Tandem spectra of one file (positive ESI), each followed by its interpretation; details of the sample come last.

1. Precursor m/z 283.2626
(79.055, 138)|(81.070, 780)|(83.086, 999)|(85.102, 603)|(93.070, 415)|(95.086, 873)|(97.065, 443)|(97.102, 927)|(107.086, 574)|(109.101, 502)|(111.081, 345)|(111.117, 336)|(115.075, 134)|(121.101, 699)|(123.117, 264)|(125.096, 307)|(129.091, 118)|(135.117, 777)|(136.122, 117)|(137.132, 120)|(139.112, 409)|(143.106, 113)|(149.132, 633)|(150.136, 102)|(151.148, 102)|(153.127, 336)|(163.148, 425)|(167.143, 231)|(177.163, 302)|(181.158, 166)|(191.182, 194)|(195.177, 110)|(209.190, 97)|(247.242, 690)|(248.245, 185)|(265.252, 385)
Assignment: Composition C18H35O2+; not identified further. Likely class: Fatty Acyls. Eluted at 7.7 min.
Peak assignments: 79.055 C6H7+; 81.070 C6H9+; 83.086 C6H11+; 85.102 C6H13+; 93.070 C7H9+; 95.086 C7H11+; 97.065 C6H9O+; 97.102 C7H13+; 107.086 C8H11+; 109.101 C8H13+; 111.081 C7H11O+; 111.117 C8H15+; 115.075 C6H11O2+; 121.101 C9H13+; 123.117 C9H15+; 125.096 C8H13O+; 129.091 C7H13O2+; 135.117 C10H15+; 137.132 C10H17+; 139.112 C9H15O+; 143.106 C8H15O2+; 149.132 C11H17+; 151.148 C11H19+; 153.127 C10H17O+

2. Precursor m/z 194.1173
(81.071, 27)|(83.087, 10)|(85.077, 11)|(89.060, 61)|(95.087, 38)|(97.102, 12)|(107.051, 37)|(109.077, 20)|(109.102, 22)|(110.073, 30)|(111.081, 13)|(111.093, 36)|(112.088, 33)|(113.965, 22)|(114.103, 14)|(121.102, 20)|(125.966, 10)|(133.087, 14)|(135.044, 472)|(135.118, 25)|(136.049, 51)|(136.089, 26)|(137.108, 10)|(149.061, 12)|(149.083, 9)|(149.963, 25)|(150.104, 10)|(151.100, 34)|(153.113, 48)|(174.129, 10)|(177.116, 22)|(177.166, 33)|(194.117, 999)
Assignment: Composition C11H16NO2+; not identified further. Eluted at 7.7 min.
Peak assignments: 81.071 C6H9+; 95.087 C7H11+ (C4H5NO2 lost); 109.102 C8H13+ (C3H3NO2 lost); 121.102 C9H13+ (C2H3NO2 lost); 135.044 C8H7O2+ (C3H9N lost); 135.118 C10H15+ (CHNO2 lost); 194.117 C11H16NO2+ precursor

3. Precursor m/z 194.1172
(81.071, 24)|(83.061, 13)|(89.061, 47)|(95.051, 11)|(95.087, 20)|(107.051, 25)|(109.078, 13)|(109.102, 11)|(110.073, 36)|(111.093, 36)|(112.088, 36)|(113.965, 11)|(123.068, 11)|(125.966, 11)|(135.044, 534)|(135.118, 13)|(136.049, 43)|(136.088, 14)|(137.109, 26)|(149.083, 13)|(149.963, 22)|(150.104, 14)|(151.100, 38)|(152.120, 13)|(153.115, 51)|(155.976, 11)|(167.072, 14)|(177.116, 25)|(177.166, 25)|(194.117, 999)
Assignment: Composition C11H16NO2+; not identified further. Eluted at 7.8 min.
Peak assignments: 81.071 C6H9+; 107.051 C7H7O+ (C4H9NO lost); 135.044 C8H7O2+ (C3H9N lost); 194.117 C11H16NO2+ precursor

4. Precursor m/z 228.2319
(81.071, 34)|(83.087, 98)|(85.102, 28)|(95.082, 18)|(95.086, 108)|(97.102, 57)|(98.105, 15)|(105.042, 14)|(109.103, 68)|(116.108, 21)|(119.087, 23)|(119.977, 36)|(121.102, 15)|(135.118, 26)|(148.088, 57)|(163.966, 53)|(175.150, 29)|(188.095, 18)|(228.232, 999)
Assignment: Composition C14H30NO+; not identified further. Eluted at 7.8 min.
Peak assignments: 81.071 C6H9+; 83.087 C6H11+; 85.102 C6H13+; 95.086 C7H11+; 97.102 C7H13+; 109.103 C8H13+; 116.108 C6H14NO+; 121.102 C9H13+; 228.232 C14H30NO+ precursor

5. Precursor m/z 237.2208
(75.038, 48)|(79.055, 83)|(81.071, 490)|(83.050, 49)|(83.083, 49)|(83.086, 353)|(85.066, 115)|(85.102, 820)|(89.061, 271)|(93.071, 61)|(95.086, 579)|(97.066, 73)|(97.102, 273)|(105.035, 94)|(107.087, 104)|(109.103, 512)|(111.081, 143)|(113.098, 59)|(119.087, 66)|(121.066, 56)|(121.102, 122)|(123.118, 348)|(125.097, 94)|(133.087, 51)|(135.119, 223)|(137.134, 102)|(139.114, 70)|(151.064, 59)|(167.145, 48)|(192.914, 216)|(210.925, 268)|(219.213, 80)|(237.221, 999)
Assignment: Composition C16H29O+; not identified further. Eluted at 7.8 min.
Peak assignments: 79.055 C6H7+; 81.071 C6H9+; 83.050 C5H7O+; 83.086 C6H11+; 85.066 C5H9O+; 85.102 C6H13+; 93.071 C7H9+; 95.086 C7H11+; 97.066 C6H9O+; 97.102 C7H13+; 107.087 C8H11+; 109.103 C8H13+; 111.081 C7H11O+; 121.102 C9H13+; 125.097 C8H13O+; 137.134 C10H17+; 167.145 C11H19O+ (C5H10 lost); 237.221 C16H29O+ precursor

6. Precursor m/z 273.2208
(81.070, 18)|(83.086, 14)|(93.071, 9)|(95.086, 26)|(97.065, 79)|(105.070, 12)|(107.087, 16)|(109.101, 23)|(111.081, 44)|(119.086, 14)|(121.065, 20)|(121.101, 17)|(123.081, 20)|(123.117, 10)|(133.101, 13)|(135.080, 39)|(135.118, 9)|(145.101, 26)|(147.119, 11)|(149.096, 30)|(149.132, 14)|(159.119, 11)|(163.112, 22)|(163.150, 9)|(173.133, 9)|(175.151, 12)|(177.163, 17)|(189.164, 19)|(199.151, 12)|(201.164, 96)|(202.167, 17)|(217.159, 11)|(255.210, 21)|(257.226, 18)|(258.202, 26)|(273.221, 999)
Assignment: Likely formula C19H28O ([M+H]+, ion C19H29O+). Eluted at 7.9 min.
Peak assignments: 81.070 C6H9+; 83.086 C6H11+; 93.071 C7H9+; 95.086 C7H11+; 97.065 C6H9O+; 105.070 C8H9+; 107.087 C8H11+; 109.101 C8H13+; 111.081 C7H11O+; 119.086 C9H11+; 121.065 C8H9O+; 121.101 C9H13+; 123.081 C8H11O+; 123.117 C9H15+; 133.101 C10H13+; 135.080 C9H11O+; 135.118 C10H15+; 145.101 C11H13+; 149.096 C10H13O+; 149.132 C11H17+; 163.112 C11H15O+; 173.133 C13H17+; 189.164 C14H21+ (C5H8O lost); 201.164 C15H21+ (C4H8O lost); 217.159 C15H21O+ (C4H8 lost); 273.221 C19H29O+ precursor

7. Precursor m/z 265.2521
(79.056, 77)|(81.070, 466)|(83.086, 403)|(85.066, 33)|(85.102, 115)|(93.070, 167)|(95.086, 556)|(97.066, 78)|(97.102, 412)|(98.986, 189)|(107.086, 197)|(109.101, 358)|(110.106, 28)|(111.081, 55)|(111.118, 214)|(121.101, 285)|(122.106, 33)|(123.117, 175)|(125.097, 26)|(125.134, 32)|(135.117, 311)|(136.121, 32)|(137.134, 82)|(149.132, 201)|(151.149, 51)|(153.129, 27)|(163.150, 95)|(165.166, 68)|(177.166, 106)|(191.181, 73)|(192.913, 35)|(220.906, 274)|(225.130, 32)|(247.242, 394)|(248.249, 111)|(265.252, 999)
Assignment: Composition C18H33O+; not identified further. Likely class: Fatty Acyls. Eluted at 7.9 min.
Peak assignments: 81.070 C6H9+; 83.086 C6H11+; 85.066 C5H9O+; 85.102 C6H13+; 93.070 C7H9+; 95.086 C7H11+; 97.066 C6H9O+; 97.102 C7H13+; 107.086 C8H11+; 109.101 C8H13+; 111.081 C7H11O+; 121.101 C9H13+; 123.117 C9H15+; 125.097 C8H13O+; 125.134 C9H17+; 135.117 C10H15+; 149.132 C11H17+; 151.149 C11H19+; 153.129 C10H17O+; 265.252 C18H33O+ precursor

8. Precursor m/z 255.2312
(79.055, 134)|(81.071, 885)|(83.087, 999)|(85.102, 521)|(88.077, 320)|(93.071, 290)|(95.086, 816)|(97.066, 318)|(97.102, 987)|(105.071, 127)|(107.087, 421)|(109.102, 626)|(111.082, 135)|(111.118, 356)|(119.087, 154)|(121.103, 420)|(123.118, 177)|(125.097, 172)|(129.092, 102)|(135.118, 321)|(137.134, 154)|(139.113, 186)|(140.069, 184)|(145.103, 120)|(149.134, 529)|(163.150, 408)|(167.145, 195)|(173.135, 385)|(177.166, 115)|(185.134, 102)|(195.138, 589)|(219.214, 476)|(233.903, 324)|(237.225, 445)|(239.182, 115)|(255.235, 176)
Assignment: Composition C16H31O2+; not identified further. This ion alone may not settle the call. Eluted at 7.9 min.
Peak assignments: 79.055 C6H7+; 83.087 C6H11+; 85.102 C6H13+; 93.071 C7H9+; 95.086 C7H11+; 97.066 C6H9O+; 97.102 C7H13+; 105.071 C8H9+; 109.102 C8H13+; 111.082 C7H11O+; 111.118 C8H15+; 119.087 C9H11+; 121.103 C9H13+; 123.118 C9H15+; 125.097 C8H13O+; 129.092 C7H13O2+; 135.118 C10H15+; 139.113 C9H15O+; 167.145 C11H19O+ (C5H12O lost); 255.235 C16H31O2+ precursor

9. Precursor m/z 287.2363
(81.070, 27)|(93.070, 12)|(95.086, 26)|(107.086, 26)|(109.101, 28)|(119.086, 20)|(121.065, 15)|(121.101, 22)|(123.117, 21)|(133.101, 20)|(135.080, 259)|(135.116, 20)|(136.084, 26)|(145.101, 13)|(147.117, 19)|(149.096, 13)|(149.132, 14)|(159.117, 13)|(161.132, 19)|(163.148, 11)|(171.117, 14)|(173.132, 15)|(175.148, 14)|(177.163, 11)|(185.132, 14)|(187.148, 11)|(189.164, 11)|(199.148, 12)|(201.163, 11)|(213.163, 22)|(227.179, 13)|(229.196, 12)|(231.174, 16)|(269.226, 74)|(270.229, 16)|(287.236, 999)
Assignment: Composition C20H31O+; not identified further. Eluted at 7.9 min.
Peak assignments: 81.070 C6H9+; 93.070 C7H9+; 95.086 C7H11+; 107.086 C8H11+; 109.101 C8H13+; 119.086 C9H11+; 121.065 C8H9O+; 121.101 C9H13+; 123.117 C9H15+; 133.101 C10H13+; 135.080 C9H11O+; 145.101 C11H13+; 147.117 C11H15+; 149.096 C10H13O+; 149.132 C11H17+; 159.117 C12H15+; 161.132 C12H17+; 163.148 C12H19+; 171.117 C13H15+; 173.132 C13H17+; 185.132 C14H17+; 199.148 C15H19+ (C5H12O lost); 229.196 C17H25+ (C3H6O lost); 287.236 C20H31O+ precursor

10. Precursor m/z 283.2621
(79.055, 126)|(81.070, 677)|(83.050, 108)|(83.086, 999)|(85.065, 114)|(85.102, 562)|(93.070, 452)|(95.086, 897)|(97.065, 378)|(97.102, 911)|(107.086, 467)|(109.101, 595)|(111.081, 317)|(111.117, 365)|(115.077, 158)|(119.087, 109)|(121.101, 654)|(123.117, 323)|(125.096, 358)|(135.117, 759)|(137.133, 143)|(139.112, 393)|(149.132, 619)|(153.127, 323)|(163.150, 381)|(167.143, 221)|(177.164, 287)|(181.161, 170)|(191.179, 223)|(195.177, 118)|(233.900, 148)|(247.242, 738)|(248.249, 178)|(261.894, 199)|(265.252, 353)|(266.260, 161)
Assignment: Composition C18H35O2+; not identified further. Eluted at 7.9 min.
Peak assignments: 79.055 C6H7+; 81.070 C6H9+; 83.050 C5H7O+; 83.086 C6H11+; 85.065 C5H9O+; 85.102 C6H13+; 93.070 C7H9+; 95.086 C7H11+; 97.065 C6H9O+; 97.102 C7H13+; 107.086 C8H11+; 109.101 C8H13+; 111.081 C7H11O+; 111.117 C8H15+; 121.101 C9H13+; 123.117 C9H15+; 125.096 C8H13O+; 135.117 C10H15+; 137.133 C10H17+; 139.112 C9H15O+; 149.132 C11H17+; 153.127 C10H17O+; 265.252 C18H33O+ (H2O lost)

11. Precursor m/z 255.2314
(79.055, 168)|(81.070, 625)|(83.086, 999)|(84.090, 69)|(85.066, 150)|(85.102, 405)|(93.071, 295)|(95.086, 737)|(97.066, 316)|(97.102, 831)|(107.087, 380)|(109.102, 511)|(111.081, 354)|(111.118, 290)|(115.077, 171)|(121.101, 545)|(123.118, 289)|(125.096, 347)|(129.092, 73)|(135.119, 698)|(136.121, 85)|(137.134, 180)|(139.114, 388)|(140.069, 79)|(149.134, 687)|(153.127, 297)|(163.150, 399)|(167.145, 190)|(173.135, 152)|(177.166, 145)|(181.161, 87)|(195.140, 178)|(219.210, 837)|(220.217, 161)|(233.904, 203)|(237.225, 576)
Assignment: Composition C16H31O2+; not identified further. Likely class: Fatty Acyls. Eluted at 8.0 min.
Peak assignments: 79.055 C6H7+; 81.070 C6H9+; 83.086 C6H11+; 85.066 C5H9O+; 85.102 C6H13+; 95.086 C7H11+; 97.102 C7H13+; 107.087 C8H11+; 109.102 C8H13+; 111.081 C7H11O+; 121.101 C9H13+; 125.096 C8H13O+; 129.092 C7H13O2+; 137.134 C10H17+; 153.127 C10H17O+

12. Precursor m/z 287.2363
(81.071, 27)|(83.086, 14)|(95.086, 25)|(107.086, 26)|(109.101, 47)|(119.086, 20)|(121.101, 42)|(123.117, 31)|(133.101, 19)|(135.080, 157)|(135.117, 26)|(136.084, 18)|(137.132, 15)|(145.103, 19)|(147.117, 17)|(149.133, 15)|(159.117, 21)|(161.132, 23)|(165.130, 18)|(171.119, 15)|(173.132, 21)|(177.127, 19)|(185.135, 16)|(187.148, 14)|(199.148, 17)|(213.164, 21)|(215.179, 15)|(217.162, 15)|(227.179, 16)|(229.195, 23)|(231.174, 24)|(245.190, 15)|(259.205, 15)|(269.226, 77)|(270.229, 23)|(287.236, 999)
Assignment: Composition C20H31O+; not identified further. Eluted at 8.0 min.
Peak assignments: 81.071 C6H9+; 83.086 C6H11+; 95.086 C7H11+; 107.086 C8H11+; 109.101 C8H13+; 119.086 C9H11+; 121.101 C9H13+; 123.117 C9H15+; 133.101 C10H13+; 135.080 C9H11O+; 135.117 C10H15+; 137.132 C10H17+; 147.117 C11H15+; 149.133 C11H17+; 159.117 C12H15+; 161.132 C12H17+; 173.132 C13H17+; 199.148 C15H19+ (C5H12O lost); 213.164 C16H21+ (C4H10O lost); 229.195 C17H25+ (C3H6O lost); 259.205 C18H27O+ (C2H4 lost); 287.236 C20H31O+ precursor

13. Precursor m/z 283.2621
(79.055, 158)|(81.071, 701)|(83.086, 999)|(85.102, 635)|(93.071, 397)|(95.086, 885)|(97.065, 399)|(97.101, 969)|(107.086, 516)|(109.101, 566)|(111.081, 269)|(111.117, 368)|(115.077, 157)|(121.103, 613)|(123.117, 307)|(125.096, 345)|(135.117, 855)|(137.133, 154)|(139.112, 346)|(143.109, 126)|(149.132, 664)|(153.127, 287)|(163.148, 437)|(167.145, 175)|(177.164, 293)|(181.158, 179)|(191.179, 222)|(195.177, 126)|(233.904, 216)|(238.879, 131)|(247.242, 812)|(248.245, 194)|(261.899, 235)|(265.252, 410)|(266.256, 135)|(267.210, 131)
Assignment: Composition C18H35O2+; not identified further. Eluted at 8.0 min.
Peak assignments: 79.055 C6H7+; 81.071 C6H9+; 83.086 C6H11+; 85.102 C6H13+; 93.071 C7H9+; 95.086 C7H11+; 97.065 C6H9O+; 97.101 C7H13+; 107.086 C8H11+; 109.101 C8H13+; 111.081 C7H11O+; 111.117 C8H15+; 123.117 C9H15+; 125.096 C8H13O+; 135.117 C10H15+; 137.133 C10H17+; 139.112 C9H15O+; 149.132 C11H17+; 153.127 C10H17O+; 265.252 C18H33O+ (H2O lost)

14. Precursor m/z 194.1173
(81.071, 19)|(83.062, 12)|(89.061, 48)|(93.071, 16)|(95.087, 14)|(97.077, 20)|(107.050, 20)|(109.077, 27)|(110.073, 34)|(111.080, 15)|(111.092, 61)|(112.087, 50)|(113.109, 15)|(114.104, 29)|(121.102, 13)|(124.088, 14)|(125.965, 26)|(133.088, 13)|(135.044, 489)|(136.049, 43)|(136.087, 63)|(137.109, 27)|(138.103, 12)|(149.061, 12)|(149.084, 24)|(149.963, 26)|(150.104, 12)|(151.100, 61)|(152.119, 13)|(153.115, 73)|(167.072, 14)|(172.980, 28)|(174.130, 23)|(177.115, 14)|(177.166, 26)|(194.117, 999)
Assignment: Composition C11H16NO2+; not identified further. Eluted at 8.0 min.
Peak assignments: 107.050 C7H7O+ (C4H9NO lost); 135.044 C8H7O2+ (C3H9N lost); 151.100 C9H13NO+•; 194.117 C11H16NO2+ precursor

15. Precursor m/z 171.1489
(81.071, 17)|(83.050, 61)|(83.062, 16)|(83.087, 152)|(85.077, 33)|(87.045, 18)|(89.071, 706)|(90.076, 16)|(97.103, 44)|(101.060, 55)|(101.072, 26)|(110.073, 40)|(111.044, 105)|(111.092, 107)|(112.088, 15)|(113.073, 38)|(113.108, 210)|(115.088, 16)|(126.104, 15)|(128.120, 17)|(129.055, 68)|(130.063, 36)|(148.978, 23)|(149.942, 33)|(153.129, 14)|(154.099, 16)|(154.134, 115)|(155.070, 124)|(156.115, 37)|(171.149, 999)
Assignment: Likely formula C9H18N2O ([M+H]+, ion C9H19N2O+). Eluted at 8.0 min.
Peak assignments: 83.050 C5H7O+ (C4H12N2 lost); 85.077 C4H9N2+ (C5H10O lost); 89.071 C3H9N2O+ (C6H10 lost); 111.092 C6H11N2+ (C3H8O lost); 113.108 C6H13N2+ (C3H6O lost); 171.149 C9H19N2O+ precursor

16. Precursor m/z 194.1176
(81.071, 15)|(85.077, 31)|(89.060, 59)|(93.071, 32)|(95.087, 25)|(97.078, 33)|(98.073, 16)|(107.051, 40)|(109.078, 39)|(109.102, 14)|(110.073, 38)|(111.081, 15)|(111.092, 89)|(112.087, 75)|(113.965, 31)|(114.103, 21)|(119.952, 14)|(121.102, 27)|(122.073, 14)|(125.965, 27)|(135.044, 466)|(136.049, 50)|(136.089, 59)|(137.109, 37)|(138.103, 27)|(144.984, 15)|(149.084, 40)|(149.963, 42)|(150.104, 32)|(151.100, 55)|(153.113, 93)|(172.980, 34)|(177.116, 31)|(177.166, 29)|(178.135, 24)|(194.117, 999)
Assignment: Composition C11H16NO2+; not identified further. Eluted at 8.1 min.
Peak assignments: 93.071 C7H9+; 95.087 C7H11+ (C4H5NO2 lost); 121.102 C9H13+ (C2H3NO2 lost); 135.044 C8H7O2+ (C3H9N lost); 136.089 C9H12O+•; 151.100 C9H13NO+•; 194.117 C11H16NO2+ precursor

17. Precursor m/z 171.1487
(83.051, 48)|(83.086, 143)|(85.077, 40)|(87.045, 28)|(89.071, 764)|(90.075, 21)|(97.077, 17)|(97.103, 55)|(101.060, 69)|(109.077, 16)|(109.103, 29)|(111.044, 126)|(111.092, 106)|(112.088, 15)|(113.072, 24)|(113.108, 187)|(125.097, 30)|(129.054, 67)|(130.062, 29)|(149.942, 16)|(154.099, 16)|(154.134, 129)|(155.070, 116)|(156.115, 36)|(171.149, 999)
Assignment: Likely formula C9H18N2O ([M+H]+, ion C9H19N2O+). Eluted at 8.1 min.
Peak assignments: 83.051 C5H7O+ (C4H12N2 lost); 83.086 C6H11+ (C3H8N2O lost); 85.077 C4H9N2+ (C5H10O lost); 89.071 C3H9N2O+ (C6H10 lost); 111.092 C6H11N2+ (C3H8O lost); 113.108 C6H13N2+ (C3H6O lost); 171.149 C9H19N2O+ precursor

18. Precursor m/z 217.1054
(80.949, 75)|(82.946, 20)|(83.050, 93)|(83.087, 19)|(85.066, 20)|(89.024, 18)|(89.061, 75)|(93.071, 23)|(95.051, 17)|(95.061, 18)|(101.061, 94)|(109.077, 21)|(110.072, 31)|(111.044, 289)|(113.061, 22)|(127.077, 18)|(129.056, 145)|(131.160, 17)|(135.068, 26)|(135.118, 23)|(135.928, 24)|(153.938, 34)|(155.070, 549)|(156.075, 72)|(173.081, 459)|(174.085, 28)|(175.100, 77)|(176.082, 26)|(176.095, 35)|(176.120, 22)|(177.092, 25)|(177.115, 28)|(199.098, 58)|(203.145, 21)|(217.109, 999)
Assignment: Not annotated. Eluted at 8.2 min.

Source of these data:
Organism or sample type: Homo sapiens
MS platform: Q Exactive
Preparation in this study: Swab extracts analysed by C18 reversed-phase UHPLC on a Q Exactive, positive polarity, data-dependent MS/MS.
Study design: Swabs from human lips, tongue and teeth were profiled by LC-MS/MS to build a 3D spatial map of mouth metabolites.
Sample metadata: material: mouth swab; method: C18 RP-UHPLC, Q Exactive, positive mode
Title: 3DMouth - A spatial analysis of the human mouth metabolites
